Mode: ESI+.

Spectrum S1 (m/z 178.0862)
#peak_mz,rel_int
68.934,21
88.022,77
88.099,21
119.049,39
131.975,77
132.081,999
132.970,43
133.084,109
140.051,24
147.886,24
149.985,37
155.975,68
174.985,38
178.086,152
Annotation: Ion C10H12NO2+, likely [M+H]+ of C10H11NO2; structure open. (p = 0.93). Retention time: 155 s.
Fragment ions: m/z 178.086 C10H12NO2+ (precursor); m/z 132.081 C9H10N+

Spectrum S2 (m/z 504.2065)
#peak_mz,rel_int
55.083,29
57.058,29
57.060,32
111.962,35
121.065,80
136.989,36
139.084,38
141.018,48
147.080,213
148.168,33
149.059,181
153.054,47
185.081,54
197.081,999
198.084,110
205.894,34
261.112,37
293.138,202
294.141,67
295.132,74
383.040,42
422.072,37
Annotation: Ion C22H34NO12+, likely [M+NH4]+ of C22H30O12; structure open. (p = 0.94). Retention time: 182 s.
Fragment ions: m/z 295.132 C19H19O3+; m/z 293.138 C16H21O5+; m/z 197.081 C10H13O4+; m/z 185.081 C9H13O4+; m/z 153.054 C8H9O3+; m/z 149.059 C9H9O2+; m/z 147.080 C10H11O+; m/z 141.018 C6H5O4+; m/z 121.065 C8H9O+

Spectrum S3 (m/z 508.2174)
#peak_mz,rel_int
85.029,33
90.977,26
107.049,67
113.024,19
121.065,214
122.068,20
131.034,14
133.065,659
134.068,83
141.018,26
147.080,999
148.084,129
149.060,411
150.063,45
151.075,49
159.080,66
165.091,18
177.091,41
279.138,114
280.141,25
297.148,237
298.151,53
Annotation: Ion C25H34NO10+, likely [M+NH4]+ of C25H30O10; structure open. (p = 0.99). Retention time: 191 s.
Structure candidates for C25H30O10 [M+NH4]+, most likely first: O=C(CCc1cccc(O)c1)CC(CCc1cccc(O)c1)OC1OC(C(=O)O)C(O)C(O)C1O (in silico) (0.15); not listed (0.85)
Fragment ions: m/z 297.148 C19H21O3+; m/z 279.138 C19H19O2+; m/z 177.091 C11H13O2+; m/z 159.080 C11H11O+; m/z 151.075 C9H11O2+; m/z 149.060 C9H9O2+; m/z 147.080 C10H11O+; m/z 133.065 C9H9O+; m/z 121.065 C8H9O+; m/z 107.049 C7H7O+

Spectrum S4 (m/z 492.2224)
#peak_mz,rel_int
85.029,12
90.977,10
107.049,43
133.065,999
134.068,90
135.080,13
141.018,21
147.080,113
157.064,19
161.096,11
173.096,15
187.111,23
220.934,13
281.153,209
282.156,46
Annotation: Ion C25H34NO9+, likely [M+NH4]+ of C25H30O9; structure open. Likely class: Diarylheptanoids. (p = 0.98). Retention time: 198 s.
Fragment ions: m/z 281.153 C19H21O2+; m/z 147.080 C10H11O+; m/z 133.065 C9H9O+; m/z 107.049 C7H7O+

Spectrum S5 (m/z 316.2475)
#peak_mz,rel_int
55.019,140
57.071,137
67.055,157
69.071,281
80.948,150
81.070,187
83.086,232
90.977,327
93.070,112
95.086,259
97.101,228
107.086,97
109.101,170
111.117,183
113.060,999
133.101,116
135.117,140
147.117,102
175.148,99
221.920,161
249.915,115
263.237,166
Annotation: Ion C17H34NO4+, likely [M+NH4]+ of C17H30O4; structure open. (p = 0.92). Retention time: 273 s.
Fragment ions: m/z 147.117 C11H15+; m/z 135.117 C10H15+; m/z 133.101 C10H13+; m/z 113.060 C6H9O2+; m/z 111.117 C8H15+; m/z 109.101 C8H13+; m/z 107.086 C8H11+; m/z 97.101 C7H13+; m/z 95.086 C7H11+; m/z 93.070 C7H9+; m/z 83.086 C6H11+; m/z 81.070 C6H9+; m/z 69.071 C5H9+; m/z 67.055 C5H7+; m/z 57.071 C4H9+; m/z 55.019 C3H3O+

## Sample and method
Organism or sample type: Homo sapiens
MS platform: Q Exactive
Study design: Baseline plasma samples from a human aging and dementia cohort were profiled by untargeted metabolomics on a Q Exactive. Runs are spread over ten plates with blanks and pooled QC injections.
Sample: material: blood plasma
Data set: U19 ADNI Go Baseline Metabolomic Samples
Keywords: plasma
Accession: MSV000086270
